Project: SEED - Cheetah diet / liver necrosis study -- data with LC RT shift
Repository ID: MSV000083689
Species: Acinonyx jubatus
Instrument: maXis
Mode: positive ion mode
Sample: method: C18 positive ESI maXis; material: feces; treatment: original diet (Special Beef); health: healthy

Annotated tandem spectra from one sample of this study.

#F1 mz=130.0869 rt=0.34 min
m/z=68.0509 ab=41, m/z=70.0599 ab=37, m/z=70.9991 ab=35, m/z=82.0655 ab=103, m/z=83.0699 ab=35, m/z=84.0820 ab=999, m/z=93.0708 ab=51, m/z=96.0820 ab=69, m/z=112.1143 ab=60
Likely formula C6H11NO2 ([M+H]+, ion C6H12NO2+). Likely class: Carboxylic acids and derivatives.
Peaks:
  84.0820 C5H10N+ (CH2O2 lost)
  82.0655 C5H8N+ (CH4O2 lost)

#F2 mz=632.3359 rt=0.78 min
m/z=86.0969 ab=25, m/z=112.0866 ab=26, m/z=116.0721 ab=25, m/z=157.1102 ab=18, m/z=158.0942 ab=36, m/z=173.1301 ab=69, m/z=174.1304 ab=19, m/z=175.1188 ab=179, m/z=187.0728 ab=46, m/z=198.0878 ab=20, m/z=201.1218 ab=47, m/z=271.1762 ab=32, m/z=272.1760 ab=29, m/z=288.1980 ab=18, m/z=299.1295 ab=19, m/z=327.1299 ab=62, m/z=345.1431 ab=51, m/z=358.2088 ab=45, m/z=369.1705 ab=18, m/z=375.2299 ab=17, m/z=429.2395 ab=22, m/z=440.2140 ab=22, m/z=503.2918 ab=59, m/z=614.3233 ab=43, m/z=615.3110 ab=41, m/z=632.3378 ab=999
Likely formula C25H45N9O10 ([M+H]+, ion C25H46N9O10+). Likely class: Polypeptides.
Peaks:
  632.3378 C25H46N9O10+ (precursor)
  615.3110 C25H43N8O10+ (NH3 lost)
  288.1980 C18H26NO2+
  272.1760 C16H22N3O+
  198.0878 C8H12N3O3+
  175.1188 C6H15N4O2+
  173.1301 C8H17N2O2+
  116.0721 C5H10NO2+
  112.0866 C5H10N3+
  86.0969 C5H12N+

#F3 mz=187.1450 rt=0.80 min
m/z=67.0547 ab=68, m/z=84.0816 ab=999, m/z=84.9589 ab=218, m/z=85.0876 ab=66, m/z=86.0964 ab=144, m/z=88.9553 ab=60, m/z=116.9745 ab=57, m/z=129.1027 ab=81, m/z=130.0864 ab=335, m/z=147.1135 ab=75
Ion formula C9H19N2O2+; adduct and structure open.
Peaks:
  147.1135 C6H15N2O2+ (C3H4 lost)
  130.0864 C6H12NO2+ (C3H7N lost)
  129.1027 C6H13N2O+ (C3H6O lost)
  86.0964 C5H12N+
  84.0816 C5H10N+
  67.0547 C5H7+

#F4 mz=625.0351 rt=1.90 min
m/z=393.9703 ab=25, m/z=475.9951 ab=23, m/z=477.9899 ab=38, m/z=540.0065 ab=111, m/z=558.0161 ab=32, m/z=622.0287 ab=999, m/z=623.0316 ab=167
Not annotated.

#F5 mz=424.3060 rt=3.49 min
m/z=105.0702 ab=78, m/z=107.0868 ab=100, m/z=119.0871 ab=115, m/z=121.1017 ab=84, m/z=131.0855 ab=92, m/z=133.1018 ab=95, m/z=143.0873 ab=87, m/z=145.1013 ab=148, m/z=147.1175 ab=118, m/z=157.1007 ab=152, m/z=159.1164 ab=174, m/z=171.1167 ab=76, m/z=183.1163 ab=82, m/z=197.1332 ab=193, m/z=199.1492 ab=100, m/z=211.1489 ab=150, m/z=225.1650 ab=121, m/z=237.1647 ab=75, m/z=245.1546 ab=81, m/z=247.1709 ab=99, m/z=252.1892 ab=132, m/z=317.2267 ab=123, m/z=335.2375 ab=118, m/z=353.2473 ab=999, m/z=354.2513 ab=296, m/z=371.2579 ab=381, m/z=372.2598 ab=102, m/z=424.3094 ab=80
Ion formula C24H42NO5+; adduct and structure open. Likely class: Steroids and steroid derivatives.
Peaks:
  424.3094 C24H42NO5+ (precursor)
  371.2579 C24H35O3+ (2 H2O + NH3 lost)
  353.2473 C24H33O2+ (H9NO3 lost)
  335.2375 C24H31O+ (H11NO4 lost)
  247.1709 C16H23O2+
  225.1650 C17H21+
  211.1489 C16H19+
  199.1492 C15H19+
  197.1332 C15H17+
  171.1167 C13H15+
  147.1175 C11H15+
  145.1013 C11H13+
  133.1018 C10H13+
  131.0855 C10H11+
  121.1017 C9H13+
  119.0871 C9H11+
  107.0868 C8H11+
  105.0702 C8H9+

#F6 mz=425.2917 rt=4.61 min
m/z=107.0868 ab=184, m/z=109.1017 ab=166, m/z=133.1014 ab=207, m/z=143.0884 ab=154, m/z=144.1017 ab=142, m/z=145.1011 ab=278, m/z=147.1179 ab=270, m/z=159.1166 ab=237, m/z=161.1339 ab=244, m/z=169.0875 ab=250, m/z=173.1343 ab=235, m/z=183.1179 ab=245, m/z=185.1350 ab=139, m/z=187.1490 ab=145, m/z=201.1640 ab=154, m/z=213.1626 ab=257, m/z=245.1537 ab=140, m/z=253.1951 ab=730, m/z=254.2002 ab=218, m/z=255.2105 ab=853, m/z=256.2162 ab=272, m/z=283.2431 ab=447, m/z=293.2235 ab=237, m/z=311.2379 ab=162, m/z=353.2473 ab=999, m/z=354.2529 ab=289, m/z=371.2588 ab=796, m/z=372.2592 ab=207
Likely formula C24H40O6 ([M+H]+, ion C24H41O6+). Likely class: Steroids and steroid derivatives.
Peaks:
  371.2588 C24H35O3+ (3 H2O lost)
  353.2473 C24H33O2+ (H8O4 lost)
  311.2379 C22H31O+
  283.2431 C21H31+
  201.1640 C15H21+
  187.1490 C14H19+
  183.1179 C14H15+
  173.1343 C13H17+
  169.0875 C9H13O3+
  161.1339 C12H17+
  159.1166 C12H15+
  147.1179 C11H15+
  145.1011 C11H13+
  133.1014 C10H13+
  109.1017 C8H13+
  107.0868 C8H11+

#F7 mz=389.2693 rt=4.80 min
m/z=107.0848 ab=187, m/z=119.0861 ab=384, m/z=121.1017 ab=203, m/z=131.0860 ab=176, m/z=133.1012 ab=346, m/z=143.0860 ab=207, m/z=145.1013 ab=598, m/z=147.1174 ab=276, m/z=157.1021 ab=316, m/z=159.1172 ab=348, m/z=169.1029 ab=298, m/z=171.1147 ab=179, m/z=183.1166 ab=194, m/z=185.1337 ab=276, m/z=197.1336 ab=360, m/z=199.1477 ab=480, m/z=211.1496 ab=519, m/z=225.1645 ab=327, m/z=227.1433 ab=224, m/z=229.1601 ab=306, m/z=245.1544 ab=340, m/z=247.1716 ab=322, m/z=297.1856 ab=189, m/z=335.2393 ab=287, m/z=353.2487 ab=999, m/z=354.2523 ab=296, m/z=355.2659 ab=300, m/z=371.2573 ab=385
Level 2: 2b-Hydroxycholate | C24H40O6 | [M+H-2H2O]+ | C12CCC(C(C)CCC(=O)O)C1(C)C(O)CC1C2C(O)CC2CC(O)C(O)CC21C. Compound class: Lipids and lipid-like molecules / Steroids and steroid derivatives.
Peaks:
  371.2573 C24H35O3+ (H2O lost)
  353.2487 C24H33O2+ (2 H2O lost)
  335.2393 C24H31O+ (3 H2O lost)
  247.1716 C16H23O2+
  245.1544 C16H21O2+
  229.1601 C16H21O+
  227.1433 C16H19O+
  225.1645 C17H21+
  211.1496 C16H19+
  199.1477 C15H19+
  197.1336 C15H17+
  185.1337 C14H17+
  183.1166 C14H15+
  169.1029 C13H13+
  159.1172 C12H15+
  157.1021 C12H13+
  147.1174 C11H15+
  145.1013 C11H13+
  143.0860 C11H11+
  133.1012 C10H13+
  131.0860 C10H11+
  121.1017 C9H13+
  119.0861 C9H11+

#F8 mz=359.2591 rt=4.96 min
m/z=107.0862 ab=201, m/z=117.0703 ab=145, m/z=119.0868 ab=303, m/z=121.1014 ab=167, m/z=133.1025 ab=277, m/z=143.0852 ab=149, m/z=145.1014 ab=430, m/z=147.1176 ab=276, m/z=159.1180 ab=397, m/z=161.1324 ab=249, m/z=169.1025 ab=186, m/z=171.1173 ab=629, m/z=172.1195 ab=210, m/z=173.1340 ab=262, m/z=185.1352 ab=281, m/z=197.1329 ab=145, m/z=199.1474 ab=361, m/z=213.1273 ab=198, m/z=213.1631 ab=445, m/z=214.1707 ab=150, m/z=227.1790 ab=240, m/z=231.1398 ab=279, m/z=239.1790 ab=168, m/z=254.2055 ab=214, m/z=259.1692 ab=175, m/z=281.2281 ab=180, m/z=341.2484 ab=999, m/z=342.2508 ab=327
[M+H-2H2O]+ of C23H38O5; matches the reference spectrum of CC(CC(=O)O)C1CCC2C3C(O)CC4CC(O)CCC4(C)C3CC(O)C12C.
Peaks:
  341.2484 C23H33O2+ (H2O lost)
  281.2281 C21H29+ (C2H6O3 lost)
  259.1692 C17H23O2+
  254.2055 C19H26+•
  239.1790 C18H23+
  231.1398 C15H19O2+
  227.1790 C17H23+
  213.1273 C15H17O+
  197.1329 C15H17+
  173.1340 C13H17+
  171.1173 C13H15+
  169.1025 C13H13+
  161.1324 C12H17+
  159.1180 C12H15+
  147.1176 C11H15+
  145.1014 C11H13+
  143.0852 C11H11+
  133.1025 C10H13+
  121.1014 C9H13+
  119.0868 C9H11+
  107.0862 C8H11+

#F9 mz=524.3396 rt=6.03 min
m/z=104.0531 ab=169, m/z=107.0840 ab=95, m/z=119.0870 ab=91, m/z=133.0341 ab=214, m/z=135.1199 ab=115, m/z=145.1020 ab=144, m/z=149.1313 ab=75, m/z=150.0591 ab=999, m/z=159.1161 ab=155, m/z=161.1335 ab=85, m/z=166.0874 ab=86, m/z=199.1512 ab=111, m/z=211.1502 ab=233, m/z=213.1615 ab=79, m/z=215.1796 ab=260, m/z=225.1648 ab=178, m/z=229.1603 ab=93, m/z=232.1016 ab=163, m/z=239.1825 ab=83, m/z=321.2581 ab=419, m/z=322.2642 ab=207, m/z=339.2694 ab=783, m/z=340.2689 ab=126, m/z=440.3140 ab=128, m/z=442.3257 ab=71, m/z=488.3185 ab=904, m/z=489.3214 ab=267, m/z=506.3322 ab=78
Neutral formula C29H49NO5S ([M+H]+); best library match Met-DCA, SMILES CSCCC(NC(=O)CCC(C)C1CCC2C3CCC4CC(O)CCC4(C)C3CC(O)C12C)C(=O)O. Ambiguous: Met-CDCA (CSCCC(NC(=O)CCC(C)C1CCC2C3C(O)CC4CC(O)CCC4(C)C3CCC12C)C(=O)O) fits too.
Peaks:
  488.3185 C29H46NO3S+ (2 H2O lost)
  340.2689 C20H38NOS+
  339.2694 C24H35O+
  239.1825 C15H27S+
  232.1016 C10H18NO3S+
  229.1603 C16H21O+
  225.1648 C17H21+
  215.1796 C16H23+
  211.1502 C16H19+
  199.1512 C12H23S+
  161.1335 C12H17+
  150.0591 C5H12NO2S+
  145.1020 C11H13+
  119.0870 C9H11+
  104.0531 C4H10NS+

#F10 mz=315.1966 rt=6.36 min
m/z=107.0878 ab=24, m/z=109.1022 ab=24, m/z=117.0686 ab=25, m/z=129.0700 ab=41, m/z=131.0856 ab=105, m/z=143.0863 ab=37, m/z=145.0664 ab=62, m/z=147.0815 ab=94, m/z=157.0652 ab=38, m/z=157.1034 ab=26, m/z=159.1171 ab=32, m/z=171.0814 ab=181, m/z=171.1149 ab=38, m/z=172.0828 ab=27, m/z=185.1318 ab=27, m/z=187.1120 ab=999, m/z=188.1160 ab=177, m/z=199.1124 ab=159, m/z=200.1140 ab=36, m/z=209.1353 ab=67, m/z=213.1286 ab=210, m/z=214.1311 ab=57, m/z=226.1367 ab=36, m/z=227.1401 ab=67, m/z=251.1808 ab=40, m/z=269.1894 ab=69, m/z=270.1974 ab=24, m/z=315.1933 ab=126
C20H26O3, seen as [M+H]+. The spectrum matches 1,4a-dimethyl-9-oxo-7-propan-2-yl-3,4,10,10a-tetrahydro-2H-phenanthrene-1-carboxylic acid, CC(C)c1ccc2c(c1)C(=O)CC1C(C)(C(=O)O)CCCC21C (MSI level 2). Belongs to Prenol lipids.
Peaks:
  315.1933 C20H27O3+ (precursor)
  269.1894 C19H25O+ (CH2O2 lost)
  251.1808 C19H23+ (CH2O2 + H2O lost)
  213.1286 C15H17O+
  199.1124 C14H15O+
  187.1120 C13H15O+
  171.0814 C12H11O+
  159.1171 C12H15+
  157.0652 C11H9O+
  147.0815 C10H11O+
  145.0664 C10H9O+
  143.0863 C11H11+
  131.0856 C10H11+
  129.0700 C10H9+
  109.1022 C8H13+
